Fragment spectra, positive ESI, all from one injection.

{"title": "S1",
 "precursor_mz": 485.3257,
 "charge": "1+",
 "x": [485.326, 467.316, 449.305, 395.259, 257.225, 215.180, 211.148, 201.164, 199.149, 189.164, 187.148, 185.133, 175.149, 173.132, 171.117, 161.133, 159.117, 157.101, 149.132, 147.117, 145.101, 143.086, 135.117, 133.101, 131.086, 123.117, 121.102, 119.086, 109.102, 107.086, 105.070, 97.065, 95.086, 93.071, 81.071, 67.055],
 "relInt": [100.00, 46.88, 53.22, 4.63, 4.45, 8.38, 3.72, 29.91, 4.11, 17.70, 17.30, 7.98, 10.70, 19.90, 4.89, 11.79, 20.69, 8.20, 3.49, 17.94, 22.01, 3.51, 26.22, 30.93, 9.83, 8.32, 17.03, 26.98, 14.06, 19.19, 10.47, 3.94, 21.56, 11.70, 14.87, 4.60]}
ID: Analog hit: Asiatic Acid | CC1CCC2(C(=O)O)CCC3(C)C(=CCC4C5(C)CC(O)C(O)C(C)(CO)C5CCC43C)C2C1C | [M+H-H2O]+ | delta +13.9793 | +O -H2. (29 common, 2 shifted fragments) Ion formula C30H45O5+. Most simply CH2 oxidized to a carbonyl, position undetermined. Treat the relationship as a lead only. Eluted at 4.4 min.
Peak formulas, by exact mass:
- 67.055 C5H7+
- 81.071 C6H9+
- 93.071 C7H9+
- 95.086 C7H11+
- 105.070 C8H9+
- 107.086 C8H11+
- 109.102 C8H13+
- 119.086 C9H11+
- 121.102 C9H13+
- 131.086 C10H11+
- 135.117 C10H15+
- 143.086 C11H11+
- 145.101 C11H13+
- 147.117 C11H15+
- 149.132 C11H17+
- 157.101 C12H13+
- 159.117 C12H15+
- 161.133 C12H17+
- 171.117 C13H15+
- 173.132 C13H17+
- 175.149 C13H19+
- 187.148 C14H19+
- 189.164 C14H21+
- 199.149 C15H19+
- 201.164 C15H21+
- 215.180 C16H23+
- 449.305 C30H41O3+ (loss of 2 H2O)
- 467.316 C30H43O4+ (loss of H2O)
- 485.326 C30H45O5+ (precursor)

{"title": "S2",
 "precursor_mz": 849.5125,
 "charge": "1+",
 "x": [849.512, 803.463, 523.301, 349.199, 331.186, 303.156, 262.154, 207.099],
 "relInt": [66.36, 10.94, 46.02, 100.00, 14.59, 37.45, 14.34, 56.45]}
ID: Unassigned. Eluted at 4.6 min.

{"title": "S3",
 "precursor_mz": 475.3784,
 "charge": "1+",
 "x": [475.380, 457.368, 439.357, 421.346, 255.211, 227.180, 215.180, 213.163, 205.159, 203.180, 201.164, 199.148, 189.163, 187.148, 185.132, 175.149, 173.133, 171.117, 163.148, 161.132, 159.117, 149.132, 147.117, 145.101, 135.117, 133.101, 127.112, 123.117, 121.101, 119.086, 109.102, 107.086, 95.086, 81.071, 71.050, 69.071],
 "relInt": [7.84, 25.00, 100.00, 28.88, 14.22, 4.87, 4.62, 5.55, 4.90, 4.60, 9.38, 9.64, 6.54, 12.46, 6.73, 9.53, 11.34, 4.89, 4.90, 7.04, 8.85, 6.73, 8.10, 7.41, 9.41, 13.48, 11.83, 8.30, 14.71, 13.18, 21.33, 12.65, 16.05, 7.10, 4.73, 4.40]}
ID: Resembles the [M+H-H2O]+ spectrum of cholic acid (CC(CCC(=O)O)C1CCC2C3C(O)CC4CC(O)CCC4(C)C3CC(O)C12C, m/z 391.2843); the precursor differs by +C6H12. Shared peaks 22, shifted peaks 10. That gives C30H51O4+. The link is tentative. Eluted at 4.6 min.
Peak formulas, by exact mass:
- 69.071 C5H9+
- 81.071 C6H9+
- 95.086 C7H11+
- 107.086 C8H11+
- 109.102 C8H13+
- 119.086 C9H11+
- 121.101 C9H13+
- 135.117 C10H15+
- 145.101 C11H13+
- 147.117 C11H15+
- 149.132 C11H17+
- 159.117 C12H15+
- 161.132 C12H17+
- 163.148 C12H19+
- 171.117 C13H15+
- 173.133 C13H17+
- 175.149 C13H19+
- 185.132 C14H17+
- 187.148 C14H19+
- 189.163 C14H21+
- 199.148 C15H19+
- 201.164 C15H21+
- 203.180 C15H23+
- 215.180 C16H23+
- 227.180 C17H23+
- 255.211 C19H27+
- 421.346 C30H45O+ (loss of 3 H2O)
- 439.357 C30H47O2+ (loss of 2 H2O)
- 457.368 C30H49O3+ (loss of H2O)
- 475.380 C30H51O4+ (precursor)

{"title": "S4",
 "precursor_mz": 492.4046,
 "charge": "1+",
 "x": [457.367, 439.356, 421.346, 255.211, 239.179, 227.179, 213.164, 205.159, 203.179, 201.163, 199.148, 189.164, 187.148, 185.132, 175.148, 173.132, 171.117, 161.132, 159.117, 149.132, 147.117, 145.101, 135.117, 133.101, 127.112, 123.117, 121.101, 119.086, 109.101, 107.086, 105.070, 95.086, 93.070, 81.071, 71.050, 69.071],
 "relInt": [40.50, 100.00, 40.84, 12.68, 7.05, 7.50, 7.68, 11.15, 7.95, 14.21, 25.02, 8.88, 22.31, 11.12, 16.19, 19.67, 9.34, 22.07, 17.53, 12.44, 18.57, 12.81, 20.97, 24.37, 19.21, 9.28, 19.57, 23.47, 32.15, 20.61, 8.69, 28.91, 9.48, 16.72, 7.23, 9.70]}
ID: C30H54NO4+; most likely C30H50O4 as [M+NH4]+. No structure assigned. (p = 0.99). Eluted at 4.6 min.
Peak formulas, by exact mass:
- 69.071 C5H9+
- 71.050 C4H7O+
- 81.071 C6H9+
- 93.070 C7H9+
- 95.086 C7H11+
- 105.070 C8H9+
- 107.086 C8H11+
- 109.101 C8H13+
- 119.086 C9H11+
- 121.101 C9H13+
- 123.117 C9H15+
- 127.112 C8H15O+
- 135.117 C10H15+
- 145.101 C11H13+
- 147.117 C11H15+
- 159.117 C12H15+
- 161.132 C12H17+
- 171.117 C13H15+
- 175.148 C13H19+
- 185.132 C14H17+
- 187.148 C14H19+
- 189.164 C14H21+
- 199.148 C15H19+
- 201.163 C15H21+
- 203.179 C15H23+
- 205.159 C14H21O+
- 213.164 C16H21+
- 239.179 C18H23+
- 255.211 C19H27+
- 421.346 C30H45O+ (loss of H9NO3)
- 439.356 C30H47O2+ (loss of 2 H2O + NH3)
- 457.367 C30H49O3+ (loss of H2O + NH3)

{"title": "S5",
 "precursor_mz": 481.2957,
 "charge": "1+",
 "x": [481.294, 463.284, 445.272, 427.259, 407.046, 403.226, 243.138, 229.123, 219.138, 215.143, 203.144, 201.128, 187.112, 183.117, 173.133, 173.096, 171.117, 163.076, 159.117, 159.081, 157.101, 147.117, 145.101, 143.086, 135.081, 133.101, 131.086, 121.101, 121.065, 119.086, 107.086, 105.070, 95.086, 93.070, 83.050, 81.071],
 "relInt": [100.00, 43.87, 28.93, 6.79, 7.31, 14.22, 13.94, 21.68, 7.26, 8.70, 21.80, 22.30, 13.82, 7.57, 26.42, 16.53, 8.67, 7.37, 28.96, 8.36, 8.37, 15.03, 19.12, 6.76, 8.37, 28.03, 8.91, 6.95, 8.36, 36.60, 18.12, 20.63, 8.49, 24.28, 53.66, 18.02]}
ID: Ion formula C30H41O5+; adduct and structure open. (p = 0.99). Eluted at 4.6 min.
Peak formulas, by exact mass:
- 81.071 C6H9+
- 83.050 C5H7O+
- 93.070 C7H9+
- 95.086 C7H11+
- 105.070 C8H9+
- 107.086 C8H11+
- 119.086 C9H11+
- 121.065 C8H9O+
- 121.101 C9H13+
- 131.086 C10H11+
- 135.081 C9H11O+
- 143.086 C11H11+
- 145.101 C11H13+
- 147.117 C11H15+
- 157.101 C12H13+
- 159.081 C11H11O+
- 159.117 C12H15+
- 163.076 C10H11O2+
- 171.117 C13H15+
- 173.096 C12H13O+
- 173.133 C13H17+
- 183.117 C14H15+
- 187.112 C13H15O+
- 201.128 C14H17O+
- 203.144 C14H19O+
- 215.143 C15H19O+
- 219.138 C14H19O2+
- 229.123 C15H17O2+
- 463.284 C30H39O4+ (loss of H2O)
- 481.294 C30H41O5+ (precursor)

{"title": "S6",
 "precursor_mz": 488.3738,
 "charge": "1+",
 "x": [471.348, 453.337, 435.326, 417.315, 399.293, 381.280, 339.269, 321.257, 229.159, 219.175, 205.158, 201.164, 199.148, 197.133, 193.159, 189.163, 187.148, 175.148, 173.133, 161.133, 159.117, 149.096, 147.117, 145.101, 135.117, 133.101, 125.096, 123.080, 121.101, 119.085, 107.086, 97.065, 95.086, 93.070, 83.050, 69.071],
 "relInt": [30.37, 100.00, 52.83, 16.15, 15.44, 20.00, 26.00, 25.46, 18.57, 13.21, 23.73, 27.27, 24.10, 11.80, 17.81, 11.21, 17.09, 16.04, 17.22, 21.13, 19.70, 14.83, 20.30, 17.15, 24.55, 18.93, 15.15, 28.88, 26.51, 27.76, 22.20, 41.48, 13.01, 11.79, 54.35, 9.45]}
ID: Ion formula C30H50NO4+; adduct and structure open. (p = 1.00). Eluted at 4.6 min.
Peak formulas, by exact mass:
- 69.071 C5H9+
- 83.050 C5H7O+
- 93.070 C7H9+
- 95.086 C7H11+
- 97.065 C6H9O+
- 107.086 C8H11+
- 119.085 C9H11+
- 121.101 C9H13+
- 123.080 C8H11O+
- 125.096 C8H13O+
- 135.117 C10H15+
- 145.101 C11H13+
- 147.117 C11H15+
- 149.096 C10H13O+
- 159.117 C12H15+
- 161.133 C12H17+
- 173.133 C13H17+
- 175.148 C13H19+
- 187.148 C14H19+
- 189.163 C14H21+
- 193.159 C13H21O+
- 197.133 C15H17+
- 199.148 C15H19+
- 201.164 C15H21+
- 205.158 C14H21O+
- 219.175 C15H23O+
- 229.159 C16H21O+
- 339.269 C24H35O+ (loss of C6H15NO3)
- 417.315 C30H41O+ (loss of H9NO3)
- 435.326 C30H43O2+ (loss of 2 H2O + NH3)
- 453.337 C30H45O3+ (loss of H2O + NH3)
- 471.348 C30H47O4+ (loss of NH3)

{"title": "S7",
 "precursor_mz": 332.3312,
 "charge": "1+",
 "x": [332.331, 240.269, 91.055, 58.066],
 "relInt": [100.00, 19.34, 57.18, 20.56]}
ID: [M]+ of C23H42N: Benzyl-dimethyl-tetradecylammonium, CCCCCCCCCCCCCC[N+](C)(C)Cc1ccccc1, or an isomer much like it. Likely class: Benzene and substituted derivatives. (p = 0.97). Eluted at 4.7 min.
Candidates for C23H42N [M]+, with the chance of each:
- Benzyl-dimethyl-tetradecylammonium, CCCCCCCCCCCCCC[N+](C)(C)Cc1ccccc1 (0.97)
- other (0.03)
Peak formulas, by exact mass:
- 58.066 C3H8N+
- 91.055 C7H7+
- 240.269 C16H34N+ (loss of C7H8)
- 332.331 C23H42N+ (precursor)

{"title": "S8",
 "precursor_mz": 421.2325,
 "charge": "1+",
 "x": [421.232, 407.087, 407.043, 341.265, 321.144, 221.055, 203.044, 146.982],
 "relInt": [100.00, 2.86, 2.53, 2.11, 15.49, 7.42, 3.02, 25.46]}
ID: C18H39NaO7P+; most likely C18H39O7P as [M+Na]+. No structure assigned. Likely class: Organic phosphoric acids and derivatives. (p = 0.99). Eluted at 4.7 min.
Candidates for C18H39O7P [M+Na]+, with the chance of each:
- Tri(butoxyethyl)phosphate, CCCCOCCOP(=O)(OCCOCCCC)OCCOCCCC (0.17)
- other (0.83)
Peak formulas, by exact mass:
- 146.982 C2H5NaO4P+
- 221.055 C6H15NaO5P+
- 321.144 C12H27NaO6P+ (loss of C6H12O)
- 421.232 C18H39NaO7P+ (precursor)

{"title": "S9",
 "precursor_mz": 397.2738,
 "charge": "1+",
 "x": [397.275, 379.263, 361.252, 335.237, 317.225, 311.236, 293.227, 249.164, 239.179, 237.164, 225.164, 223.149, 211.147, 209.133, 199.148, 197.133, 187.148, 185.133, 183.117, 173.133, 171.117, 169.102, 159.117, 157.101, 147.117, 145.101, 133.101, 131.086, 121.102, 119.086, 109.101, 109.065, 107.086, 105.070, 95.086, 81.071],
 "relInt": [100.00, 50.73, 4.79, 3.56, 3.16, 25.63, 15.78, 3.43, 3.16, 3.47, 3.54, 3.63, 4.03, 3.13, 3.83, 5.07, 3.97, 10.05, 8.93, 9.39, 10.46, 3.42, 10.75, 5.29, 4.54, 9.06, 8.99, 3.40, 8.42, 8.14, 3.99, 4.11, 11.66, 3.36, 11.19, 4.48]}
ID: Ion formula C26H37O3+; adduct and structure open. (p = 0.99). Eluted at 4.7 min.
Peak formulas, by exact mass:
- 81.071 C6H9+
- 95.086 C7H11+
- 105.070 C8H9+
- 107.086 C8H11+
- 109.065 C7H9O+
- 109.101 C8H13+
- 119.086 C9H11+
- 121.102 C9H13+
- 131.086 C10H11+
- 145.101 C11H13+
- 147.117 C11H15+
- 157.101 C12H13+
- 159.117 C12H15+
- 169.102 C13H13+
- 171.117 C13H15+
- 173.133 C13H17+
- 183.117 C14H15+
- 185.133 C14H17+
- 187.148 C14H19+
- 197.133 C15H17+
- 199.148 C15H19+ (loss of C11H18O3)
- 209.133 C16H17+ (loss of C10H20O3)
- 223.149 C17H19+ (loss of C9H18O3)
- 225.164 C17H21+ (loss of C9H16O3)
- 237.164 C18H21+ (loss of C8H16O3)
- 239.179 C18H23+ (loss of C8H14O3)
- 249.164 C19H21+ (loss of C7H16O3)
- 293.227 C22H29+ (loss of C4H8O3)
- 335.237 C24H31O+ (loss of C2H6O2)
- 361.252 C26H33O+ (loss of 2 H2O)
- 379.263 C26H35O2+ (loss of H2O)
- 397.275 C26H37O3+ (precursor)

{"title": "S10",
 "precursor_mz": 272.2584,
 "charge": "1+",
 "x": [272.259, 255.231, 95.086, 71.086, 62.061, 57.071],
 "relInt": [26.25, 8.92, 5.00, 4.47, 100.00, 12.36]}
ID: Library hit: Myristoyl Ethanolamide; C16H33NO2; [M+H]+; C(CCCCCCC)CCCCCC(=O)NCCO. The spectrum does not place double bonds or branches. Eluted at 4.8 min.
Peak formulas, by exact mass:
- 57.071 C4H9+
- 62.061 C2H8NO+
- 71.086 C5H11+
- 95.086 C7H11+ (loss of C9H23NO2)
- 272.259 C16H34NO2+ (precursor)

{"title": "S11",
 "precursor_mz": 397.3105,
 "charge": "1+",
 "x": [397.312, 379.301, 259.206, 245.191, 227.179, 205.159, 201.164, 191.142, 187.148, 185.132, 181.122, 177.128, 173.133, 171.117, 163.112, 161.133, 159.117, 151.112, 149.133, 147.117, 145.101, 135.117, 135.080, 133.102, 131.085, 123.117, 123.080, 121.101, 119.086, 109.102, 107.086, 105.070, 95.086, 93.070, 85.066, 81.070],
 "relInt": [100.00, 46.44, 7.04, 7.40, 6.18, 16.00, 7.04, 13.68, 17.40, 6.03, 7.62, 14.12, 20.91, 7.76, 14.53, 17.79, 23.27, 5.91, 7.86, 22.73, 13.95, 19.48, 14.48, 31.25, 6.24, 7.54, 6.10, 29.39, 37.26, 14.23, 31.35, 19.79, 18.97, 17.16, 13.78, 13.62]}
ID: Ion formula C27H41O2+; adduct and structure open. (p = 1.00). Eluted at 4.9 min.
Peak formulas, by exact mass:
- 81.070 C6H9+
- 85.066 C5H9O+
- 93.070 C7H9+
- 95.086 C7H11+
- 105.070 C8H9+
- 107.086 C8H11+
- 109.102 C8H13+
- 119.086 C9H11+
- 121.101 C9H13+
- 123.080 C8H11O+
- 123.117 C9H15+
- 131.085 C10H11+
- 135.080 C9H11O+
- 135.117 C10H15+
- 145.101 C11H13+
- 147.117 C11H15+
- 149.133 C11H17+
- 151.112 C10H15O+
- 159.117 C12H15+
- 161.133 C12H17+
- 163.112 C11H15O+
- 171.117 C13H15+
- 173.133 C13H17+
- 177.128 C12H17O+
- 181.122 C11H17O2+
- 185.132 C14H17+
- 187.148 C14H19+
- 201.164 C15H21+ (loss of C12H20O2)
- 205.159 C14H21O+ (loss of C13H20O)
- 245.191 C17H25O+ (loss of C10H16O)
- 259.206 C18H27O+ (loss of C9H14O)
- 379.301 C27H39O+ (loss of H2O)
- 397.312 C27H41O2+ (precursor)

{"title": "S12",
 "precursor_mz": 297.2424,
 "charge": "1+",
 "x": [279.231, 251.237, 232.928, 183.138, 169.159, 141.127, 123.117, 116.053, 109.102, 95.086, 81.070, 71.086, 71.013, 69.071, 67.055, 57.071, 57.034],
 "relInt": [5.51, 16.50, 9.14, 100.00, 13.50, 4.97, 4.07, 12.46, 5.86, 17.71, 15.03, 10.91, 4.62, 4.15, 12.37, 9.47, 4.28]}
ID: Ion formula C18H33O3+; adduct and structure open. (p = 1.00). Eluted at 5.0 min.
Peak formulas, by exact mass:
- 57.034 C3H5O+
- 57.071 C4H9+
- 67.055 C5H7+
- 69.071 C5H9+
- 71.013 C3H3O2+
- 71.086 C5H11+
- 81.070 C6H9+
- 95.086 C7H11+
- 109.102 C8H13+ (loss of C10H20O3)
- 123.117 C9H15+ (loss of C9H18O3)
- 141.127 C9H17O+ (loss of C9H16O2)
- 169.159 C11H21O+ (loss of C7H12O2)
- 183.138 C11H19O2+ (loss of C7H14O)
- 251.237 C17H31O+ (loss of CH2O2)

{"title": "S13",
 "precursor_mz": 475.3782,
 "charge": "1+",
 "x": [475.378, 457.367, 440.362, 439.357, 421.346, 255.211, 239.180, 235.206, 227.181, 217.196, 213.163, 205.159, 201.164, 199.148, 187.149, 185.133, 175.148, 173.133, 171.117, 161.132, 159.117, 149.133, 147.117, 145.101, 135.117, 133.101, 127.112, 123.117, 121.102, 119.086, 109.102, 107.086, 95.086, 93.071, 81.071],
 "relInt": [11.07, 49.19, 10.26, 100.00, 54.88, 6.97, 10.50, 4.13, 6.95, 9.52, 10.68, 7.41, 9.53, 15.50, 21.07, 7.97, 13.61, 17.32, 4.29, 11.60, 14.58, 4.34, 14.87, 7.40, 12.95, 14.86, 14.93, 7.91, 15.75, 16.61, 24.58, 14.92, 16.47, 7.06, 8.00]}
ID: Level 3: related to the [M+H-H2O]+ ion of cholic acid, CC(CCC(=O)O)C1CCC2C3C(O)CC4CC(O)CCC4(C)C3CC(O)C12C, with +C6H12 (+84.0939 Da). 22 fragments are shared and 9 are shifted. That gives C30H51O4+. The link is tentative. Eluted at 5.1 min.
Peak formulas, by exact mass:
- 81.071 C6H9+
- 93.071 C7H9+
- 95.086 C7H11+
- 107.086 C8H11+
- 109.102 C8H13+
- 119.086 C9H11+
- 121.102 C9H13+
- 135.117 C10H15+
- 145.101 C11H13+
- 147.117 C11H15+
- 149.133 C11H17+
- 159.117 C12H15+
- 161.132 C12H17+
- 171.117 C13H15+
- 173.133 C13H17+
- 175.148 C13H19+
- 185.133 C14H17+
- 187.149 C14H19+
- 201.164 C15H21+
- 217.196 C16H25+
- 227.181 C17H23+
- 239.180 C18H23+
- 255.211 C19H27+
- 421.346 C30H45O+ (loss of 3 H2O)
- 439.357 C30H47O2+ (loss of 2 H2O)
- 475.378 C30H51O4+ (precursor)

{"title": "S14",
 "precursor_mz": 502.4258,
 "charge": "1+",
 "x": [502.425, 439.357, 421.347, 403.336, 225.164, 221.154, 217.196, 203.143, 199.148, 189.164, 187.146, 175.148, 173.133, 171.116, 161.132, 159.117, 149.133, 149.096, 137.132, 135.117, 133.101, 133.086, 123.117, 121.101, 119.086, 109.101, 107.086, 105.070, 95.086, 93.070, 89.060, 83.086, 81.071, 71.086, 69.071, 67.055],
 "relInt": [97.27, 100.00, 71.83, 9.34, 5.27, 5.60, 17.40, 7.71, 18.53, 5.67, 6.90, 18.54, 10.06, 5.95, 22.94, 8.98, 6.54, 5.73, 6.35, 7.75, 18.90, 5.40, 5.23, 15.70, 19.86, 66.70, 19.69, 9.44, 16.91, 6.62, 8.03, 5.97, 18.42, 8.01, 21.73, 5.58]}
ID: Ion formula C32H56NO3+; adduct and structure open. (p = 1.00). Eluted at 5.1 min.
Peak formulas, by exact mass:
- 67.055 C5H7+
- 69.071 C5H9+
- 71.086 C5H11+
- 81.071 C6H9+
- 83.086 C6H11+
- 93.070 C7H9+
- 95.086 C7H11+
- 105.070 C8H9+
- 107.086 C8H11+
- 109.101 C8H13+
- 119.086 C9H11+
- 121.101 C9H13+
- 123.117 C9H15+
- 135.117 C10H15+
- 137.132 C10H17+
- 149.096 C10H13O+
- 149.133 C11H17+
- 159.117 C12H15+
- 161.132 C12H17+
- 173.133 C13H17+
- 175.148 C13H19+
- 189.164 C14H21+
- 199.148 C15H19+
- 217.196 C16H25+
- 221.154 C14H21O2+
- 225.164 C17H21+
- 403.336 C30H43+ (loss of C2H13NO3)
- 421.347 C30H45O+ (loss of C2H11NO2)
- 439.357 C30H47O2+ (loss of C2H9NO)
- 502.425 C32H56NO3+ (precursor)

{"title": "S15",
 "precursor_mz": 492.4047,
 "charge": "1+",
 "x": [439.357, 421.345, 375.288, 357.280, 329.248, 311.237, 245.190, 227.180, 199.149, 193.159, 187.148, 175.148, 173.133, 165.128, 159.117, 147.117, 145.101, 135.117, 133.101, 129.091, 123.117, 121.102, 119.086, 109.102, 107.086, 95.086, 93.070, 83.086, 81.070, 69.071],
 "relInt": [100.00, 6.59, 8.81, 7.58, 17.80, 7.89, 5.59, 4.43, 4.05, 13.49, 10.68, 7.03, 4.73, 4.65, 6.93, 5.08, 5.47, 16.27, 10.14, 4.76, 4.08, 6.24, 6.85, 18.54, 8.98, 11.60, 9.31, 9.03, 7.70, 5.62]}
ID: C30H54NO4+; most likely C30H50O4 as [M+NH4]+. No structure assigned. (p = 0.95). Eluted at 5.2 min.
Peak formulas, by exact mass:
- 69.071 C5H9+
- 81.070 C6H9+
- 83.086 C6H11+
- 93.070 C7H9+
- 95.086 C7H11+
- 107.086 C8H11+
- 109.102 C8H13+
- 119.086 C9H11+
- 121.102 C9H13+
- 123.117 C9H15+
- 129.091 C7H13O2+
- 135.117 C10H15+
- 145.101 C11H13+
- 147.117 C11H15+
- 159.117 C12H15+
- 165.128 C11H17O+
- 173.133 C13H17+
- 175.148 C13H19+
- 187.148 C14H19+
- 193.159 C13H21O+
- 199.149 C15H19+
- 227.180 C17H23+
- 245.190 C17H25O+
- 439.357 C30H47O2+ (loss of 2 H2O + NH3)

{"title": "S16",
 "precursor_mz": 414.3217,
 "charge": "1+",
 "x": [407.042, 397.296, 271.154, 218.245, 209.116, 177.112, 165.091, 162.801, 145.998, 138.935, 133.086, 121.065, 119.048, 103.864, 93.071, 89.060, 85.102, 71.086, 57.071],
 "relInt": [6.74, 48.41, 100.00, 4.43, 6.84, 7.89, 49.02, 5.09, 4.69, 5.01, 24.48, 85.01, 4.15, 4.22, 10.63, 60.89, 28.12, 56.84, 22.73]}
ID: Ion formula C23H44NO5+; adduct and structure open. (p = 1.00). Eluted at 5.2 min.
Peak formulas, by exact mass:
- 57.071 C4H9+
- 71.086 C5H11+
- 85.102 C6H13+
- 93.071 C7H9+
- 121.065 C8H9O+
- 165.091 C10H13O2+
- 271.154 C14H23O5+ (loss of C9H21N)
- 397.296 C23H41O5+ (loss of NH3)

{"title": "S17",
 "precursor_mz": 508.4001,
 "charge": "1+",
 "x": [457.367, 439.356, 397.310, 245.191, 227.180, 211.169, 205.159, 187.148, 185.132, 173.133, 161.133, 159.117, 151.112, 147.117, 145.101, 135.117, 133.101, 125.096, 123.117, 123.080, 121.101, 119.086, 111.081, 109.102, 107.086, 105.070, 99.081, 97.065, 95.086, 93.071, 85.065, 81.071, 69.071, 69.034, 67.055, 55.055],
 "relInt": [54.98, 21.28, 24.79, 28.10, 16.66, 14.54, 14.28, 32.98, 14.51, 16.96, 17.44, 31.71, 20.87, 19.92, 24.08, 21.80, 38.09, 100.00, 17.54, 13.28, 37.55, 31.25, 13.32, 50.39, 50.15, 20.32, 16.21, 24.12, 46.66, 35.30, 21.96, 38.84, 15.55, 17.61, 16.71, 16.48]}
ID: Tentative composition C30H54NO5+. Likely class: Prenol lipids. (p = 0.86). Eluted at 5.3 min.
Peak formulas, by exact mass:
- 55.055 C4H7+
- 67.055 C5H7+
- 69.034 C4H5O+
- 69.071 C5H9+
- 81.071 C6H9+
- 85.065 C5H9O+
- 93.071 C7H9+
- 95.086 C7H11+
- 97.065 C6H9O+
- 99.081 C6H11O+
- 105.070 C8H9+
- 107.086 C8H11+
- 109.102 C8H13+
- 111.081 C7H11O+
- 119.086 C9H11+
- 121.101 C9H13+
- 123.080 C8H11O+
- 123.117 C9H15+
- 125.096 C8H13O+
- 135.117 C10H15+
- 145.101 C11H13+
- 147.117 C11H15+
- 151.112 C10H15O+
- 159.117 C12H15+
- 161.133 C12H17+
- 173.133 C13H17+
- 185.132 C14H17+
- 187.148 C14H19+
- 205.159 C14H21O+
- 211.169 C13H23O2+
- 227.180 C17H23+
- 245.191 C17H25O+
- 397.310 C27H41O2+ (loss of C3H13NO3)

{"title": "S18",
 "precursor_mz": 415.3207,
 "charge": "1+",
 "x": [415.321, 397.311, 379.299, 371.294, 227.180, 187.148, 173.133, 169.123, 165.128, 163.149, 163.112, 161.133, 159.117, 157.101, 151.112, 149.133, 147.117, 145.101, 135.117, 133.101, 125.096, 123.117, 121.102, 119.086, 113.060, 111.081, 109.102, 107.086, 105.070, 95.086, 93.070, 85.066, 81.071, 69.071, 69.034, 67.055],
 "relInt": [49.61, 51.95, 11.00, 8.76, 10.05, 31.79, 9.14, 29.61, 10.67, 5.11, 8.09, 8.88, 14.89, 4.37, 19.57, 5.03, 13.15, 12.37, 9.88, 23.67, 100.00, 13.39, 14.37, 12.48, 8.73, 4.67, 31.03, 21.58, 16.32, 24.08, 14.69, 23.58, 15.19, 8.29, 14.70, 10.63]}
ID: Ion formula C27H43O3+; adduct and structure open. (p = 1.00). Eluted at 5.3 min.
Peak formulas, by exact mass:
- 67.055 C5H7+
- 69.034 C4H5O+
- 69.071 C5H9+
- 81.071 C6H9+
- 85.066 C5H9O+
- 93.070 C7H9+
- 95.086 C7H11+
- 105.070 C8H9+
- 107.086 C8H11+
- 109.102 C8H13+
- 111.081 C7H11O+
- 113.060 C6H9O2+
- 119.086 C9H11+
- 121.102 C9H13+
- 123.117 C9H15+
- 125.096 C8H13O+
- 135.117 C10H15+
- 145.101 C11H13+
- 147.117 C11H15+
- 149.133 C11H17+
- 151.112 C10H15O+
- 157.101 C12H13+
- 159.117 C12H15+
- 161.133 C12H17+
- 163.112 C11H15O+
- 163.149 C12H19+
- 165.128 C11H17O+
- 169.123 C10H17O2+
- 173.133 C13H17+
- 187.148 C14H19+
- 227.180 C17H23+ (loss of C10H20O3)
- 397.311 C27H41O2+ (loss of H2O)
- 415.321 C27H43O3+ (precursor)

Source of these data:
Sample origin: Aglaia simplicifolia
Mass spectrometer: Q Exactive
Sample: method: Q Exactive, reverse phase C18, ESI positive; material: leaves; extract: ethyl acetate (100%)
Dataset: sdiv ecometabolomics toydataset
